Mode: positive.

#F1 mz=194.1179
m/z 107.049/1000 [C7H7O+ (loss of C4H9NO)] 135.045/704 [C8H7O2+ (loss of C3H9N)] 136.049/150 108.056/80 110.063/60 164.061/52 116.056/46 151.063/42 108.052/32.
-> The ion is C11H16NO2+. Confidence 1.00. Eluted at 0.8 min. Energy setting: 15.
Possible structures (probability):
(4-carboxyphenyl)methyl-trimethylazanium, C[N+](C)(C)Cc1ccc(C(=O)O)cc1 as [M]+ (14%)
2-phenyl-2-(trimethylazaniumyl)acetate, C[N+](C)(C)C(C(=O)[O-])c1ccccc1 as [M+H]+ (3%)
C[N+](C)(C)CC(=O)c1ccc(O)cc1 as [M]+ (in silico) (3%)
other (80%)

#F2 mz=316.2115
m/z 216.123/1000 [C10H18NO4+] 159.065/471 [C7H11O4+] 316.210/263 [C16H30NO5+ precursor] 217.123/141 [C14H17O2+ (loss of C2H13NO3)] 102.092/125 [C5H12NO+] 115.040/124 176.090/90 160.069/70 133.916/64 126.057/63.
-> Likely formula C16H29NO5 ([M+H]+, ion C16H30NO5+). Likely class: Fatty Acyls. Confidence 0.93. Eluted at 5.5 min. Energy setting: 15.
Possible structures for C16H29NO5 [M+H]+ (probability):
COC(=O)CCC(=O)OCCN1C(C)(C)CC(O)CC1(C)C (53%)
C=C(CC(=O)OC)OOCCN1C(C)(C)CC(O)CC1(C)C (3%)
other (44%)

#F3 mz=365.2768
m/z 307.271/1000 [C17H36N2NaO+ (loss of C2H2O2)] 240.232/852 [C15H30NO+] 262.214/334 [C15H29NNaO+] 365.276/281 [C19H38N2NaO3+ precursor] 308.276/189 241.236/134 126.053/89 [C4H9NNaO2+] 263.216/51 122.008/48 180.918/24.
-> Lauramidopropyl betaine, CCCCCCCCCCCC(=O)NCCC[N+](C)(C)CC(=O)[O-] or a close isomer (C19H38N2O3, [M+Na]+). Confidence 0.97. Eluted at 11.5 min. Energy setting: 15.
Possible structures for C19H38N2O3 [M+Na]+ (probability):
Lauramidopropyl betaine, CCCCCCCCCCCC(=O)NCCC[N+](C)(C)CC(=O)[O-] (97%)
other (3%)

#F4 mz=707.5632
m/z 365.277/1000 307.274/98 707.563/96 [C38H76N4NaO6+ precursor] 366.284/87 [C18H40NO6+] 366.277/83 262.210/72 262.216/52 [C17H28NO+] 240.232/43 [C15H30NO+] 367.283/27 126.054/27.
-> The ion is C38H76N4NaO6+. Confidence 0.98. Eluted at 11.6 min. Energy setting: 15.

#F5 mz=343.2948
m/z 240.232/1000 [C15H30NO+] 241.235/158.
-> The ion is C19H39N2O3+. Likely class: Carboxylic acids and derivatives. Confidence 1.00. Eluted at 11.6 min. Energy setting: 15.

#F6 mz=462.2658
m/z 337.253/1000 [C24H33O+] 462.267/830 [C26H40NO4S+ precursor] 319.241/799 [C24H31+] 126.022/739 [C2H8NO3S+] 157.101/577 [C12H13+] 159.117/487 [C12H15+] 227.141/477 199.148/468 [C15H19+] 185.133/453 [C14H17+] 119.086/401 [C9H11+].
-> Formula C26H39NO4S ([M+H]+), rings plus double bonds: 8. No structure assigned. Eluted at 11.8 min. Energy setting: 15.

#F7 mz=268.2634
m/z 268.264/1000 [C17H34NO+ precursor] 109.102/17 [C8H13+] 211.205/7 [C14H27O+ (loss of C3H7N)] 123.118/6 111.117/5 [C8H15+].
-> The ion is C17H34NO+. Confidence 0.96. Eluted at 12.1 min. Energy setting: 15.

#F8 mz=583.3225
m/z 341.305/1000 [C21H41O3+] 155.011/837 [C3H8O5P+] 342.307/217 429.321/74 [C24H45O6+] 109.102/64 343.312/50 565.310/48 123.116/42 [C9H15+] 421.274/41 [C21H42O6P+] 156.015/38.
-> [M+H-H2O]+ of LPI 18:0, C27H53O12P. Confidence 0.90. Eluted at 13.2 min. Energy setting: 15.

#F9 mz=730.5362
m/z 184.074/1000 [C5H15NO4P+] 125.000/67 [C2H6O4P+] 730.536/57 [C40H77NO8P+ precursor] 185.077/55.
-> The ion is C40H77NO8P+. Likely class: Glycerophospholipids. Confidence 1.00. Eluted at 13.2 min. Energy setting: 15.

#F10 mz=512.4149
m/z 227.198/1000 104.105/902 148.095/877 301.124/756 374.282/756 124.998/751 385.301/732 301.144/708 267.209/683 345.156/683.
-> Unassigned. Eluted at 13.5 min. Energy setting: 15.

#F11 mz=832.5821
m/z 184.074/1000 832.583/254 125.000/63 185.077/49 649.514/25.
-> The ion is C46H84NNaO8P+. Likely class: Glycerophospholipids. This ion alone may not settle the call. Confidence 0.96. Eluted at 14.0 min. Energy setting: 15.

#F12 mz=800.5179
m/z 184.074/1000 617.452/323 800.519/289 [C44H76NNaO8P+ precursor] 619.468/170 618.457/134 741.445/125 [C41H67NaO8P+ (loss of C3H9N)] 743.459/93 [C41H69NaO8P+ (loss of C3H7N)] 125.000/65 620.473/62 146.982/58 [C2H5NaO4P+].
-> The ion is C44H76NNaO8P+. Likely class: Glycerophospholipids. Confidence 0.98. Eluted at 14.2 min. Energy setting: 15.

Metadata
Mass spectrometer: Waters SYNAPT G2-S
